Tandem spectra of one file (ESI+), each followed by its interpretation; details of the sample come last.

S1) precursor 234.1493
59.0493 96 C3H7O+
86.0965 142 C5H12N+
120.0809 57 C8H10N+
129.8907 25
136.0762 27 C8H10NO+ (loss of C6H10O)
137.0836 50 C8H11NO+•
146.0604 25 C9H8NO+ (loss of C5H12O)
147.0680 50 C9H9NO+•
148.0759 260 C9H10NO+ (loss of C5H10O)
150.0914 80 C9H12NO+ (loss of C5H8O)
162.0914 35 C10H12NO+ (loss of C4H8O)
163.0991 41 C10H13NO+•
175.0997 26
176.1066 155 C11H14NO+ (loss of C3H6O)
188.1073 126 C12H14NO+ (loss of C2H6O)
192.1025 36 C11H14NO2+ (loss of C3H6)
192.1385 227 C12H18NO+ (loss of C2H2O)
201.1144 88 C13H15NO+•
204.1019 28 C12H14NO2+ (loss of C2H6)
216.1380 294 C14H18NO+ (loss of H2O)
227.0500 27
234.1487 999 precursor
Annotation: Ion formula C14H20NO2+; adduct and structure open. Estimated probability 0.93. tR 276 s.

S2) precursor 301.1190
84.0810 50 C5H10N+
92.0496 32
126.0916 35
148.0761 33
182.0968 49 C13H12N+
184.0994 29
199.1233 94 C13H15N2+
210.0915 66 C14H12NO+ (loss of C2H5NO3)
211.0866 41 C13H11N2O+ (loss of C3H6O3)
212.0930 62 C10H14NO4+ (loss of C6H3N)
213.1031 38
225.0665 36
227.0825 106 C13H11N2O2+ (loss of C3H6O2)
227.1181 250 C14H15N2O+ (loss of C2H2O3)
238.0877 26
239.0813 47 C14H11N2O2+ (loss of C2H6O2)
240.0895 104 C14H12N2O2+•
241.0969 83 C14H13N2O2+ (loss of C2H4O2)
255.1129 999 C15H15N2O2+ (loss of CH2O2)
257.1289 31
283.1078 139 C16H15N2O3+ (loss of H2O)
301.1185 248 precursor
Annotation: Ion formula C16H17N2O4+; adduct and structure open. Estimated probability 1.00. tR 277 s.

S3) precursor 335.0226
84.0808 31
91.0542 31
120.0811 21
137.0234 73 C7H5O3+
181.0650 33
199.0755 113 C13H11O2+
227.0702 54 C14H11O3+
255.0652 999 C15H11O4+ (loss of SO3)
335.0217 176 precursor
Annotation: Likely formula C15H10O7S ([M+H]+, ion C15H11O7S+). Estimated probability 0.99. tR 274 s.
Ranked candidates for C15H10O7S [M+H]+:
[3-(4-hydroxyphenyl)-4-oxochromen-7-yl] hydrogen sulfate, O=c1c(-c2ccc(O)cc2)coc2cc(OS(=O)(=O)O)ccc12 0.19
Daidzein 4'-sulfate, O=c1c(-c2ccc(OS(=O)(=O)O)cc2)coc2cc(O)ccc12 0.12
none of these 0.69

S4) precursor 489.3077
67.0544 48 C5H7+
69.0698 88 C5H9+
70.0652 459 C4H8N+
81.0698 31
84.0808 81 C5H10N+
85.0285 51 C4H5O2+
86.0964 999 C5H12N+
91.0541 29
97.9989 29
100.0749 30
105.0698 34
116.0706 259 C5H10NO2+
120.0808 633 C8H10N+
121.0648 32
148.1118 37
213.1239 32
229.1552 156 C11H21N2O3+
233.1647 285 C14H21N2O+
261.1596 431 C15H21N2O2+
263.1389 224 C14H19N2O3+
270.1812 30
374.2431 63 C21H32N3O3+
Annotation: Likely formula C26H40N4O5 ([M+H]+, ion C26H41N4O5+). Estimated probability 0.98. tR 279 s.
Ranked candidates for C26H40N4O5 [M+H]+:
CCC(C)C(N)C(=O)NC(Cc1ccccc1)C(=O)NC(C(=O)N1CCCC1C(=O)O)C(C)CC (in silico) 0.09
CCC(C)C(N)C(=O)NC(Cc1ccccc1)C(=O)NC(CC(C)C)C(=O)N1CCCC1C(=O)O (in silico) 0.03
CCC(C)C(NC(=O)C(Cc1ccccc1)NC(=O)C(N)CC(C)C)C(=O)N1CCCC1C(=O)O (in silico) 0.03
none of these 0.85

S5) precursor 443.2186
72.0809 117
84.0809 27
86.0965 22
89.0387 65
117.0337 238 C8H5O+
137.0599 135
145.0287 664 C9H5O2+
149.0600 83 C9H9O2+
177.0549 999 C10H9O3+
179.0713 26 C10H11O3+
250.1438 121 C14H20NO3+
267.1705 396 C14H23N2O3+
293.1497 34 C15H21N2O4+
443.2171 88 precursor
Annotation: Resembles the [M+H]+ spectrum of Diferuloyl putrescine (COc1cc(C=CC(=O)NCCCCNC(=O)C=Cc2ccc(O)c(OC)c2)ccc1O, m/z 441.2020); the precursor differs by +H2. Likely C24H30N2O6, observed as [M+H]+. The link is tentative. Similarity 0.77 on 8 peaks. tR 276 s.

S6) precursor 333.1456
81.0700 41 C6H9+
100.0756 95 C5H10NO+
103.0544 142 C8H7+
125.1078 41 C7H13N2+
126.0915 126 C7H12NO+
131.0493 367 C9H7O+
182.0966 38
185.1290 100 C9H17N2O2+
199.1233 55 C13H15N2+
203.1398 82
210.0918 87 C14H12NO+
211.0870 41 C13H11N2O+
212.0921 81 C10H14NO4+
227.0820 109 C13H11N2O2+
227.1178 217 C14H15N2O+
238.0861 41 C15H12NO2+ (loss of C2H9NO3)
239.0815 40 C14H11N2O2+ (loss of C3H10O3)
240.0889 104 C11H14NO5+ (loss of C6H7N)
241.0969 57 C14H13N2O2+ (loss of C3H8O3)
255.1129 999 C15H15N2O2+ (loss of C2H6O3)
283.1078 113 C16H15N2O3+ (loss of CH6O2)
301.1185 576 C16H17N2O4+ (loss of CH4O)
Annotation: Likely formula C17H20N2O5 ([M+H]+, ion C17H21N2O5+). Estimated probability 0.93. tR 277 s.

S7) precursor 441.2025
70.0652 32
72.0808 41
84.0809 28
86.0965 27
89.0387 46
117.0335 210 C8H5O+
145.0285 605 C9H5O2+
148.1122 60
149.0600 68 C9H9O2+
177.0547 999 C10H9O3+
235.1447 23
248.1276 30 C14H18NO3+
265.1546 371 C14H21N2O3+
291.1339 27 C15H19N2O4+
441.1969 38
Annotation: Formula C24H28N2O6, ion [M+H]+. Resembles Diferuloyl putrescine (COc1cc(C=CC(=O)NCCCCNC(=O)C=Cc2ccc(O)c(OC)c2)ccc1O) but not peak for peak; possibly an isomer. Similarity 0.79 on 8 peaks. tR 281 s.

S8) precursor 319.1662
106.0652 150 C7H8N+
120.0808 33
124.0756 58 C7H10NO+
132.0809 65 C9H10N+
134.0600 125 C8H8NO+
135.0678 65
136.0757 52 C8H10NO+
148.0757 999 C9H10NO+
149.0838 41
166.0863 839 C9H12NO2+
176.0706 53 C10H10NO2+
188.0705 54 C11H10NO2+
194.0812 426 C10H12NO3+
214.0867 55 C13H12NO2+
228.1019 62 C14H14NO2+ (loss of C3H9NO2)
256.0967 132 C15H14NO3+ (loss of C2H9NO)
273.1595 247 C16H21N2O2+ (loss of CH2O2)
284.0919 43
291.1704 50 C16H23N2O3+ (loss of CO)
301.1540 181 C17H21N2O3+ (loss of H2O)
302.1023 127
319.1643 49 precursor
Annotation: Likely formula C17H22N2O4 ([M+H]+, ion C17H23N2O4+). Estimated probability 0.92. tR 277 s.

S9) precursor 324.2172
69.0701 161 C5H9+
79.0542 171 C6H7+
81.0700 186 C6H9+
84.0809 138
86.0965 999 C5H12N+
91.0543 442 C7H7+
93.0699 202 C7H9+
95.0493 133 C6H7O+
105.0699 574 C8H9+
109.0652 122 C7H9O+
119.0856 198 C9H11+
131.0856 300 C10H11+
132.1022 483 C6H14NO2+
133.1016 693 C10H13+
147.1171 224 C11H15+
149.0963 155 C10H13O+
151.0754 136
151.1120 180 C10H15O+
175.1119 244 C12H15O+
193.1221 146 C12H17O2+
278.2123 211 C17H28NO2+ (loss of CH2O2)
324.2196 204 precursor
Annotation: Tentative: JA-L-Ile (C18H29NO4, [M+H]+), CCC=CCC1C(=O)CCC1CC(=O)NC(C(=O)O)C(C)CC, or a close isomer. tR 277 s.

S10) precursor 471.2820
69.0699 55 C5H9+
70.0652 36
86.0964 999 C5H12N+
112.0394 20
116.0707 65 C5H10NO2+
225.1233 101 C11H17N2O3+
243.1338 161 C11H19N2O4+
328.2225 45 C16H30N3O4+
356.2173 58 C17H30N3O5+
Annotation: Likely formula C22H38N4O7 ([M+H]+, ion C22H39N4O7+). Estimated probability 0.98. tR 279 s.

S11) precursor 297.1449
57.0702 68 C4H9+
67.0545 80 C5H7+
81.0701 89 C6H9+
84.0808 999 C5H10N+
85.0648 74 C5H9O+
95.0855 75 C7H11+
126.0551 137 C6H8NO2+
126.0912 158 C7H12NO+
130.0864 93 C6H12NO2+
134.0966 183 C9H12N+
150.0915 313 C9H12NO+
164.1071 101 C10H14NO+
191.1188 68 C11H15N2O+
192.1019 862 C11H14NO2+
195.1137 89 C10H15N2O2+
209.1280 86 C11H17N2O2+ (loss of C3H4O3)
213.1217 66
237.1232 167 C12H17N2O3+ (loss of C2H4O2)
251.1395 108 C13H19N2O3+ (loss of CH2O2)
255.1341 394 C12H19N2O4+ (loss of C2H2O)
279.0749 236
297.1447 758 precursor
Annotation: Ion formula C14H21N2O5+; adduct and structure open. Estimated probability 0.99. tR 271 s.

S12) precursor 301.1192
67.0544 50 C5H7+
70.0652 74 C4H8N+
84.0809 108 C5H10N+
86.0964 71
116.0707 74 C5H10NO2+
167.0725 51
184.0993 43
198.0779 44 C9H12NO4+
199.1232 64 C13H15N2+
210.0913 74 C14H12NO+ (loss of C2H5NO3)
211.0865 68 C13H11N2O+ (loss of C3H6O3)
212.0918 97 C10H14NO4+ (loss of C6H3N)
213.1031 51 C13H13N2O+ (loss of C3H4O3)
227.0824 45 C13H11N2O2+ (loss of C3H6O2)
227.1176 236 C14H15N2O+ (loss of C2H2O3)
240.0898 110 C14H12N2O2+•
241.0968 165 C14H13N2O2+ (loss of C2H4O2)
255.0855 43
255.1126 999 C15H15N2O2+ (loss of CH2O2)
283.1074 188 C16H15N2O3+ (loss of H2O)
286.0484 38
301.1180 252 precursor
Annotation: Likely formula C16H16N2O4 ([M+H]+, ion C16H17N2O4+). Estimated probability 0.87. tR 270 s.

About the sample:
Species: Mus musculus
Acquired on: Q Exactive
Material: feces
Strain: C57BL/6J
Method: Q Exactive
Study: Hyperglycemic Gut Antibiotic Resilience
Keywords: amoxicillin, streptozotocin, mice, hyperglycemia
MassIVE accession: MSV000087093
